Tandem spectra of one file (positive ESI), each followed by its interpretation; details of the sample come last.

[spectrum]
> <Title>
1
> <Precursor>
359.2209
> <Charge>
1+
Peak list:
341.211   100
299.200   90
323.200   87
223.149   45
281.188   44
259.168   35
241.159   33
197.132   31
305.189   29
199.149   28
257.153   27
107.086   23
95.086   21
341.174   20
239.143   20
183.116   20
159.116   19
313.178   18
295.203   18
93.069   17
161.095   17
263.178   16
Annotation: Ion formula C22H31O4+; adduct and structure open. Elutes at 775 s.
Peak assignments: 93.069 = C7H9+; 95.086 = C7H11+; 107.086 = C8H11+; 159.116 = C12H15+; 161.095 = C11H13O+; 183.116 = C14H15+; 197.132 = C15H17+; 239.143 = C17H19O+; 241.159 = C17H21O+; 257.153 = C17H21O2+; 259.168 = C17H23O2+; 263.178 = C20H23+ loss of C2H8O4; 299.200 = C20H27O2+ loss of C2H4O2; 305.189 = C22H25O+ loss of 3 H2O; 313.178 = C20H25O3+ loss of C2H6O; 323.200 = C22H27O2+ loss of 2 H2O; 341.211 = C22H29O3+ loss of H2O

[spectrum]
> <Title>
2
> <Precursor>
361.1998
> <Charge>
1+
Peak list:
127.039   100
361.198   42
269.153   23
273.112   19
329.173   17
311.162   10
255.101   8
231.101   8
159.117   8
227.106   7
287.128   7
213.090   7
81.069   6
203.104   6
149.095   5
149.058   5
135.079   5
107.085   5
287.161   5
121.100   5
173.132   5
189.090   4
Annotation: Ion formula C21H29O5+; adduct and structure open. Elutes at 886 s.
Peak assignments: 81.069 = C6H9+; 107.085 = C8H11+; 121.100 = C9H13+; 127.039 = C6H7O3+; 149.095 = C10H13O+; 159.117 = C12H15+; 173.132 = C13H17+; 189.090 = C12H13O2+; 213.090 = C14H13O2+; 227.106 = C15H15O2+; 231.101 = C14H15O3+; 269.153 = C18H21O2+ loss of C3H8O3; 273.112 = C16H17O4+ loss of C5H12O; 287.128 = C17H19O4+ loss of C4H10O; 329.173 = C20H25O4+ loss of CH4O; 361.198 = C21H29O5+ (precursor)

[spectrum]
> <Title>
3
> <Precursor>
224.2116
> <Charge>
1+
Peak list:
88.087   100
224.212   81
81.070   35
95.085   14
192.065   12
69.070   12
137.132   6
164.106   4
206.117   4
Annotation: Ion C13H26N3+, likely [M+H]+ of C13H25N3; structure open. Elutes at 570 s.
Peak assignments: 69.070 = C5H9+; 81.070 = C6H9+; 88.087 = C3H10N3+; 95.085 = C7H11+; 137.132 = C10H17+ loss of C3H9N3; 224.212 = C13H26N3+ (precursor)

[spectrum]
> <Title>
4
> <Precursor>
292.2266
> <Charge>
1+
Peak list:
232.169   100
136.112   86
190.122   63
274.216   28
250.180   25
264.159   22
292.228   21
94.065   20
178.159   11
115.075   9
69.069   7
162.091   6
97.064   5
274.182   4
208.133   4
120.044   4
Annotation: Ion C18H30NO2+, likely [M+H]+ of C18H29NO2; structure open. Elutes at 799 s.
Ranked candidates for C18H29NO2 [M+H]+: CC(C)c1cccc(C(C)C)c1NC(=O)CCCCCO (in silico) 0.15; other 0.85
Peak assignments: 69.069 = C5H9+; 94.065 = C6H8N+; 97.064 = C6H9O+; 115.075 = C6H11O2+; 136.112 = C9H14N+; 162.091 = C10H12NO+; 178.159 = C12H20N+; 190.122 = C12H16NO+; 232.169 = C15H22NO+ loss of C3H8O; 250.180 = C15H24NO2+ loss of C3H6; 274.216 = C18H28NO+ loss of H2O; 292.228 = C18H30NO2+ (precursor)

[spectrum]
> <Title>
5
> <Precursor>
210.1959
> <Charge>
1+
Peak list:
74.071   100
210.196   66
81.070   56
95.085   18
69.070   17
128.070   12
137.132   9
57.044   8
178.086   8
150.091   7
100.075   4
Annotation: Ion C12H24N3+, likely [M+H]+ of C12H23N3; structure open. Elutes at 563 s.
Ranked candidates for C12H23N3 [M+H]+: CC(C)=CCCC(C)=CCN(C)C(=N)N (in silico) 0.21; other 0.79
Peak assignments: 57.044 = C2H5N2+; 69.070 = C5H9+; 81.070 = C6H9+; 95.085 = C7H11+; 137.132 = C10H17+ loss of C2H7N3; 210.196 = C12H24N3+ (precursor)

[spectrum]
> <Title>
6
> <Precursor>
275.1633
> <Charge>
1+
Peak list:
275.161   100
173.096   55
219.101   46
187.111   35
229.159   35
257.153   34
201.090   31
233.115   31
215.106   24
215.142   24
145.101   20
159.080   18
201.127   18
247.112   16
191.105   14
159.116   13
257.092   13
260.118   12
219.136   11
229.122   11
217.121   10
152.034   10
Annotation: Ion formula C17H23O3+; adduct and structure open. Elutes at 878 s.
Peak assignments: 145.101 = C11H13+; 159.080 = C11H11O+; 159.116 = C12H15+; 173.096 = C12H13O+; 187.111 = C13H15O+ loss of C4H8O2; 191.105 = C12H15O2+ loss of C5H8O; 201.090 = C13H13O2+ loss of C4H10O; 201.127 = C14H17O+ loss of C3H6O2; 215.106 = C14H15O2+ loss of C3H8O; 215.142 = C15H19O+ loss of C2H4O2; 217.121 = C14H17O2+ loss of C3H6O; 219.101 = C13H15O3+ loss of C4H8; 229.122 = C15H17O2+ loss of C2H6O; 229.159 = C16H21O+ loss of CH2O2; 257.153 = C17H21O2+ loss of H2O; 275.161 = C17H23O3+ (precursor)

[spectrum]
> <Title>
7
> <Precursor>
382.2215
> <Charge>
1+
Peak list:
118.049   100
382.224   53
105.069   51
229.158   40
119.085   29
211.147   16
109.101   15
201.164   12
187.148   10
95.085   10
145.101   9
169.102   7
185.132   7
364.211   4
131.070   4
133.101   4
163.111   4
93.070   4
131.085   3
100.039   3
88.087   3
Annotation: Ion C20H32NO6+, likely [M+H]+ of C20H31NO6; structure open. Elutes at 566 s.
Peak assignments: 95.085 = C7H11+; 105.069 = C8H9+; 109.101 = C8H13+; 118.049 = C4H8NO3+; 119.085 = C9H11+; 131.070 = C6H11O3+; 145.101 = C11H13+; 169.102 = C13H13+; 185.132 = C14H17+; 187.148 = C14H19+; 201.164 = C15H21+; 229.158 = C16H21O+; 364.211 = C20H30NO5+ loss of H2O; 382.224 = C20H32NO6+ (precursor)

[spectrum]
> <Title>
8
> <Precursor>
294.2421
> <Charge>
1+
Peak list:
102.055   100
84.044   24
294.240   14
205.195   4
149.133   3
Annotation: Ion C18H32NO2+, likely [M+H]+ of C18H31NO2; structure open. Elutes at 661 s.
Ranked candidates for C18H31NO2 [M+H]+: CC(C)=CCCC(C)=CCCC(C)=CCNCCC(=O)O (in silico) 0.20; COC(=O)CNCC=C(C)CCC=C(C)CCC=C(C)C 0.04; other 0.76
Peak assignments: 84.044 = C4H6NO+; 102.055 = C4H8NO2+; 294.240 = C18H32NO2+ (precursor)

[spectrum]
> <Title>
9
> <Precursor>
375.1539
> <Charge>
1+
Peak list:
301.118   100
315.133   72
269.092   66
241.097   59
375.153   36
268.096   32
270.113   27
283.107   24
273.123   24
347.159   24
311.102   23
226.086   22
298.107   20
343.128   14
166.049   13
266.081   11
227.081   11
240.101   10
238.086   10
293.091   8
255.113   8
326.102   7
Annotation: Ion C19H23N2O6+, likely [M+H]+ of C19H22N2O6; structure open. Elutes at 584 s.
Peak assignments: 166.049 = C8H8NO3+; 226.086 = C14H12NO2+; 227.081 = C13H11N2O2+; 238.086 = C15H12NO2+; 240.101 = C15H14NO2+; 241.097 = C14H13N2O2+; 266.081 = C16H12NO3+; 268.096 = C16H14NO3+; 269.092 = C15H13N2O3+; 270.113 = C16H16NO3+; 273.123 = C15H17N2O3+; 283.107 = C16H15N2O3+ loss of C3H8O3; 293.091 = C17H13N2O3+ loss of C2H10O3; 298.107 = C17H16NO4+ loss of C2H7NO2; 301.118 = C16H17N2O4+ loss of C3H6O2; 311.102 = C17H15N2O4+ loss of C2H8O2; 315.133 = C17H19N2O4+ loss of C2H4O2; 326.102 = C18H16NO5+ loss of CH7NO; 343.128 = C18H19N2O5+ loss of CH4O; 347.159 = C18H23N2O5+ loss of CO; 375.153 = C19H23N2O6+ (precursor)

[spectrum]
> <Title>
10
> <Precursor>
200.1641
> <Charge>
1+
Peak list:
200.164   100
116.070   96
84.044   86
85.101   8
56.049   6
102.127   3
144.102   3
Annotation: Ion C11H22NO2+, likely [M+H]+ of C11H21NO2; structure open. Elutes at 675 s.
Peak assignments: 56.049 = C3H6N+; 84.044 = C4H6NO+; 85.101 = C6H13+; 116.070 = C5H10NO2+ loss of C6H12; 200.164 = C11H22NO2+ (precursor)

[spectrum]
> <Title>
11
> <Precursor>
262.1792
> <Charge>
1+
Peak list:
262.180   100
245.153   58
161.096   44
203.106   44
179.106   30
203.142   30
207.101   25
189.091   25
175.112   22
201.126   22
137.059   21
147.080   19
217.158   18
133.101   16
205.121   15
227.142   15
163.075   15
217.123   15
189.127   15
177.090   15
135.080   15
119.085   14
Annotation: Ion formula probably C16H24NO2+. Elutes at 741 s.
Peak assignments: 119.085 = C9H11+; 133.101 = C10H13+; 135.080 = C9H11O+; 137.059 = C8H9O2+; 147.080 = C10H11O+; 161.096 = C11H13O+; 163.075 = C10H11O2+ loss of C6H13N; 175.112 = C12H15O+ loss of C4H9NO; 177.090 = C11H13O2+ loss of C5H11N; 179.106 = C11H15O2+ loss of C5H9N; 189.091 = C12H13O2+ loss of C4H11N; 189.127 = C13H17O+ loss of C3H7NO; 201.126 = C14H17O+ loss of C2H7NO; 203.106 = C13H15O2+ loss of C3H9N; 203.142 = C14H19O+ loss of C2H5NO; 205.121 = C13H17O2+ loss of C3H7N; 217.123 = C14H17O2+ loss of C2H7N; 217.158 = C15H21O+ loss of CH3NO; 227.142 = C16H19O+ loss of H2O + NH3; 245.153 = C16H21O2+ loss of NH3; 262.180 = C16H24NO2+ (precursor)

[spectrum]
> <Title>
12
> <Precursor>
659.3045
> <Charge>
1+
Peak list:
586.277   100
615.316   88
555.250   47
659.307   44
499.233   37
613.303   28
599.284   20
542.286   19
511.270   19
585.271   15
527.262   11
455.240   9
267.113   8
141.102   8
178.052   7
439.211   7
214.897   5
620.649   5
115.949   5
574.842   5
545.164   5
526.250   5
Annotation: Ion C36H43N4O8+, likely [M+H]+ of C36H42N4O8; structure open. Elutes at 798 s.
Peak assignments: 141.102 = C7H13N2O+; 267.113 = C16H15N2O2+; 511.270 = C31H35N4O3+; 527.262 = C30H39O8+; 545.164 = C28H25N4O8+; 599.284 = C34H39N4O6+ loss of C2H4O2; 613.303 = C35H41N4O6+ loss of CH2O2; 615.316 = C35H43N4O6+ loss of CO2; 659.307 = C36H43N4O8+ (precursor)

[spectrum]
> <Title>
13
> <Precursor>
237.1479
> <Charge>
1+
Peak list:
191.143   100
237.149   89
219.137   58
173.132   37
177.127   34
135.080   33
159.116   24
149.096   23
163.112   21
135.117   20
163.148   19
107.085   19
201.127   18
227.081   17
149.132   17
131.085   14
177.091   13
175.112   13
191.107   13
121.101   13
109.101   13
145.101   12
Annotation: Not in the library, but it fragments like Terrecyclic Acid (C=C1C(=O)CC2C3CCC(C(=O)O)C12CC3(C)C) offset by -12.0000 = -C. (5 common, 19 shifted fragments) Likely C14H20O3, observed as [M+H]+. The formula is firmer than the structure. Elutes at 706 s.
Peak assignments: 107.085 = C8H11+; 109.101 = C8H13+; 121.101 = C9H13+; 131.085 = C10H11+; 135.080 = C9H11O+; 135.117 = C10H15+; 145.101 = C11H13+ loss of C3H8O3; 149.096 = C10H13O+ loss of C4H8O2; 149.132 = C11H17+ loss of C3H4O3; 159.116 = C12H15+ loss of C2H6O3; 163.112 = C11H15O+ loss of C3H6O2; 163.148 = C12H19+ loss of C2H2O3; 173.132 = C13H17+ loss of CH2O2 + H2O; 175.112 = C12H15O+ loss of C2H6O2; 177.091 = C11H13O2+ loss of C3H8O; 177.127 = C12H17O+ loss of C2H4O2; 191.143 = C13H19O+ loss of CH2O2; 201.127 = C14H17O+ loss of 2 H2O; 219.137 = C14H19O2+ loss of H2O; 237.149 = C14H21O3+ (precursor)

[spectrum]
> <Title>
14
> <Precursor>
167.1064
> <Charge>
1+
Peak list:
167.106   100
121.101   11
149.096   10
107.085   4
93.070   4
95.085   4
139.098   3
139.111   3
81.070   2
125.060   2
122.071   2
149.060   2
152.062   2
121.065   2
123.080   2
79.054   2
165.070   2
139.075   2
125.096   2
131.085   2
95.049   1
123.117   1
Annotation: Ion formula C10H15O2+; adduct and structure open. Elutes at 658 s.
Peak assignments: 79.054 = C6H7+ loss of C4H8O2; 81.070 = C6H9+ loss of C4H6O2; 93.070 = C7H9+ loss of C3H6O2; 95.049 = C6H7O+ loss of C4H8O; 95.085 = C7H11+ loss of C3H4O2; 107.085 = C8H11+ loss of C2H4O2; 121.065 = C8H9O+ loss of C2H6O; 121.101 = C9H13+ loss of CH2O2; 123.080 = C8H11O+ loss of C2H4O; 123.117 = C9H15+ loss of CO2; 125.060 = C7H9O2+ loss of C3H6; 125.096 = C8H13O+ loss of C2H2O; 131.085 = C10H11+ loss of 2 H2O; 139.075 = C8H11O2+ loss of C2H4; 139.111 = C9H15O+ loss of CO; 149.096 = C10H13O+ loss of H2O; 167.106 = C10H15O2+ (precursor)

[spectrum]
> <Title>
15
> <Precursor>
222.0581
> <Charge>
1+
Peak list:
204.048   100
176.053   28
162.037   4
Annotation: Ion C11H12NO2S+, likely [M+H]+ of C11H11NO2S; structure open. Elutes at 630 s.
Ranked candidates for C11H11NO2S [M+H]+: 4-(1,3-benzothiazol-2-yl)butanoic acid, O=C(O)CCCc1nc2ccccc2s1 0.25; other 0.75
Peak assignments: 162.037 = C9H8NS+ loss of C2H4O2; 176.053 = C10H10NS+ loss of CH2O2; 204.048 = C11H10NOS+ loss of H2O

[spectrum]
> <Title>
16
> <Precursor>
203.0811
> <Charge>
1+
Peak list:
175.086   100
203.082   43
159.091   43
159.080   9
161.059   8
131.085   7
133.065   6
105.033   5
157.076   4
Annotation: Ion formula C11H11N2O2+; adduct and structure open. Elutes at 525 s.
Peak assignments: 105.033 = C7H5O+ loss of C4H6N2O; 131.085 = C10H11+ loss of CN2O2; 133.065 = C9H9O+ loss of C2H2N2O; 157.076 = C10H9N2+ loss of CH2O2; 159.091 = C10H11N2+ loss of CO2; 161.059 = C10H9O2+ loss of CH2N2; 175.086 = C10H11N2O+ loss of CO; 203.082 = C11H11N2O2+ (precursor)

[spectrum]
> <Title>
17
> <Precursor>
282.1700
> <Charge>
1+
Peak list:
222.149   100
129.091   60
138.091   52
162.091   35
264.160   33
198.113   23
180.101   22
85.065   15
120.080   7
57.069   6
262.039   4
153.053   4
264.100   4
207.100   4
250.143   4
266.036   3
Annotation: Ion C15H24NO4+, likely [M+H]+ of C15H23NO4; structure open. Elutes at 739 s.
Peak assignments: 57.069 = C4H9+; 85.065 = C5H9O+; 120.080 = C8H10N+; 129.091 = C7H13O2+; 138.091 = C8H12NO+; 162.091 = C10H12NO+; 180.101 = C10H14NO2+; 198.113 = C10H16NO3+ loss of C5H8O; 222.149 = C13H20NO2+ loss of C2H4O2; 264.160 = C15H22NO3+ loss of H2O

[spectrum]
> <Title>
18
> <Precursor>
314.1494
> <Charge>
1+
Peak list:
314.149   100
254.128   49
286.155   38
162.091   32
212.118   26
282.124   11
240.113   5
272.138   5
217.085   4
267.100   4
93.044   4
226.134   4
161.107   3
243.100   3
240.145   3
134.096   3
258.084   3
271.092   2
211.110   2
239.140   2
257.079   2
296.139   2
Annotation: Ion C17H20N3O3+, likely [M+H]+ of C17H19N3O3; structure open. Elutes at 986 s.
Peak assignments: 93.044 = C5H5N2+; 134.096 = C9H12N+; 161.107 = C10H13N2+; 162.091 = C10H12NO+; 212.118 = C13H14N3+; 217.085 = C13H13O3+ loss of C4H7N3; 226.134 = C14H16N3+ loss of C3H4O3; 240.113 = C14H14N3O+ loss of C3H6O2; 243.100 = C15H15O3+ loss of C2H5N3; 254.128 = C15H16N3O+ loss of C2H4O2; 272.138 = C15H18N3O2+ loss of C2H2O; 282.124 = C16H16N3O2+ loss of CH4O; 286.155 = C16H20N3O2+ loss of CO; 314.149 = C17H20N3O3+ (precursor)

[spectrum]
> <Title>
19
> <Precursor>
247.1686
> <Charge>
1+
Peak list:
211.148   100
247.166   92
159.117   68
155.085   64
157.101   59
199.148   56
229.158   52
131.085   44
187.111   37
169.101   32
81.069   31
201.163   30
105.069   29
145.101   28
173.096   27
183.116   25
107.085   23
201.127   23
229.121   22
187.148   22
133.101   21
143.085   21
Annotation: Unknown. Elutes at 816 s.

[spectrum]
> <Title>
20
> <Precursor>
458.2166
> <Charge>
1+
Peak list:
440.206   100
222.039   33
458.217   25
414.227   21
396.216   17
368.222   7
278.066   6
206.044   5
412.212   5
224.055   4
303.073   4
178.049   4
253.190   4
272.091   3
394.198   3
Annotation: Ion C25H32NO7+, likely [M+H]+ of C25H31NO7; structure open. Elutes at 713 s.
Ranked candidates for C25H31NO7 [M+H]+: Thallusin, CC1(C)CCCC2(C)C1CCC1(C)OC(C(=O)O)=C(c3ccc(C(=O)O)nc3C(=O)O)CC12 0.34; other 0.66
Peak assignments: 178.049 = C9H8NO3+; 206.044 = C10H8NO4+; 222.039 = C10H8NO5+; 224.055 = C10H10NO5+; 278.066 = C13H12NO6+; 368.222 = C23H30NO3+ loss of C2H2O4; 396.216 = C24H30NO4+ loss of CH2O3; 412.212 = C24H30NO5+ loss of CH2O2; 414.227 = C24H32NO5+ loss of CO2; 440.206 = C25H30NO6+ loss of H2O; 458.217 = C25H32NO7+ (precursor)

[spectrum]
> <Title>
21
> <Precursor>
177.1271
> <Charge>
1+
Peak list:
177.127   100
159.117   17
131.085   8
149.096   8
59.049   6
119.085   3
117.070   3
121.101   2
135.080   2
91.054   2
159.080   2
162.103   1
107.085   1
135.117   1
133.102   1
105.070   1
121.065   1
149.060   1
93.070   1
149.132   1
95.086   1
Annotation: Ion formula C12H17O+; adduct and structure open. Elutes at 947 s.
Peak assignments: 59.049 = C3H7O+; 91.054 = C7H7+ loss of C5H10O; 93.070 = C7H9+ loss of C5H8O; 105.070 = C8H9+ loss of C4H8O; 107.085 = C8H11+ loss of C4H6O; 117.070 = C9H9+ loss of C3H8O; 119.085 = C9H11+ loss of C3H6O; 121.065 = C8H9O+ loss of C4H8; 121.101 = C9H13+ loss of C3H4O; 131.085 = C10H11+ loss of C2H6O; 133.102 = C10H13+ loss of C2H4O; 135.080 = C9H11O+ loss of C3H6; 135.117 = C10H15+ loss of C2H2O; 149.096 = C10H13O+ loss of C2H4; 149.132 = C11H17+ loss of CO; 159.117 = C12H15+ loss of H2O; 177.127 = C12H17O+ (precursor)

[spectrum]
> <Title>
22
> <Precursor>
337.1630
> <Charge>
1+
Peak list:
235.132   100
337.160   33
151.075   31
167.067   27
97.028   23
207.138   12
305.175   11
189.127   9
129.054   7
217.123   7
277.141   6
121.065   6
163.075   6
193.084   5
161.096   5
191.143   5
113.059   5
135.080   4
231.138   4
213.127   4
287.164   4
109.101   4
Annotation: Ion formula C18H25O6+; adduct and structure open. Elutes at 686 s.
Peak assignments: 97.028 = C5H5O2+; 109.101 = C8H13+; 113.059 = C6H9O2+; 121.065 = C8H9O+; 129.054 = C6H9O3+; 135.080 = C9H11O+; 151.075 = C9H11O2+; 161.096 = C11H13O+; 163.075 = C10H11O2+; 189.127 = C13H17O+; 191.143 = C13H19O+; 207.138 = C13H19O2+; 213.127 = C15H17O+; 217.123 = C14H17O2+; 235.132 = C14H19O3+

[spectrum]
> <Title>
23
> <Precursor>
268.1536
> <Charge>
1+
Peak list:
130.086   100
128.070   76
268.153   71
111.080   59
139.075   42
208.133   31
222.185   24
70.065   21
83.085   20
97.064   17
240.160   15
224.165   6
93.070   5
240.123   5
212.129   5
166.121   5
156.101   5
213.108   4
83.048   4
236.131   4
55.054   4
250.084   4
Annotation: Ion formula C14H22NO4+; adduct and structure open. Elutes at 868 s.
Peak assignments: 70.065 = C4H8N+; 83.048 = C5H7O+; 83.085 = C6H11+; 93.070 = C7H9+; 97.064 = C6H9O+; 111.080 = C7H11O+; 128.070 = C6H10NO2+; 130.086 = C6H12NO2+; 139.075 = C8H11O2+; 156.101 = C8H14NO2+; 166.121 = C10H16NO+; 208.133 = C12H18NO2+ loss of C2H4O2; 224.165 = C13H22NO2+ loss of CO2; 240.123 = C12H18NO4+ loss of C2H4; 240.160 = C13H22NO3+ loss of CO; 268.153 = C14H22NO4+ (precursor)

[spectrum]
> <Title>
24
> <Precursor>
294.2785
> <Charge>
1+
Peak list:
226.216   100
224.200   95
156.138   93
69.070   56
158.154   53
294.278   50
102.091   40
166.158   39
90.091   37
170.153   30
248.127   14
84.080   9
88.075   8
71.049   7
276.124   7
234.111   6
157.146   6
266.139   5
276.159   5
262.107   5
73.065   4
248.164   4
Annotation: Ion formula C19H36NO+; adduct and structure open. Elutes at 540 s.
Peak assignments: 69.070 = C5H9+; 71.049 = C4H7O+; 73.065 = C4H9O+; 84.080 = C5H10N+; 88.075 = C4H10NO+; 90.091 = C4H12NO+; 102.091 = C5H12NO+; 156.138 = C9H18NO+; 158.154 = C9H20NO+; 166.158 = C11H20N+; 170.153 = C10H20NO+; 224.200 = C14H26NO+ loss of C5H10; 226.216 = C14H28NO+ loss of C5H8; 294.278 = C19H36NO+ (precursor)

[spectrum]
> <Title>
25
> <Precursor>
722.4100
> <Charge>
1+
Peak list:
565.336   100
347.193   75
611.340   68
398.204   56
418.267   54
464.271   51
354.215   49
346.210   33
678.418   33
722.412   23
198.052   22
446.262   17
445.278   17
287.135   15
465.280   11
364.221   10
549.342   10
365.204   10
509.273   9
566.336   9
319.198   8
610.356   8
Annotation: Ion C37H57N5NaO8+, likely [M+Na]+ of C37H57N5O8; structure open. Elutes at 979 s.
Peak assignments: 198.052 = C10H9NNaO2+; 346.210 = C17H29N3NaO3+; 347.193 = C17H28N2NaO4+; 354.215 = C19H29N3NaO2+; 364.221 = C17H31N3NaO4+; 365.204 = C17H30N2NaO5+; 398.204 = C20H29N3NaO4+; 418.267 = C21H37N3NaO4+; 446.262 = C22H37N3NaO5+; 610.356 = C31H49N5NaO6+; 678.418 = C36H57N5NaO6+ loss of CO2; 722.412 = C37H57N5NaO8+ (precursor)

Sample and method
Source given for the study: environmental samples
Instrument: Q Exactive
Preparation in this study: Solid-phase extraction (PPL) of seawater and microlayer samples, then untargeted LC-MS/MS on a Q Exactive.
Sample metadata: extract: solid-phase extraction (PPL); setting: seaspray mesocosm; material: dissolved organic matter
Study: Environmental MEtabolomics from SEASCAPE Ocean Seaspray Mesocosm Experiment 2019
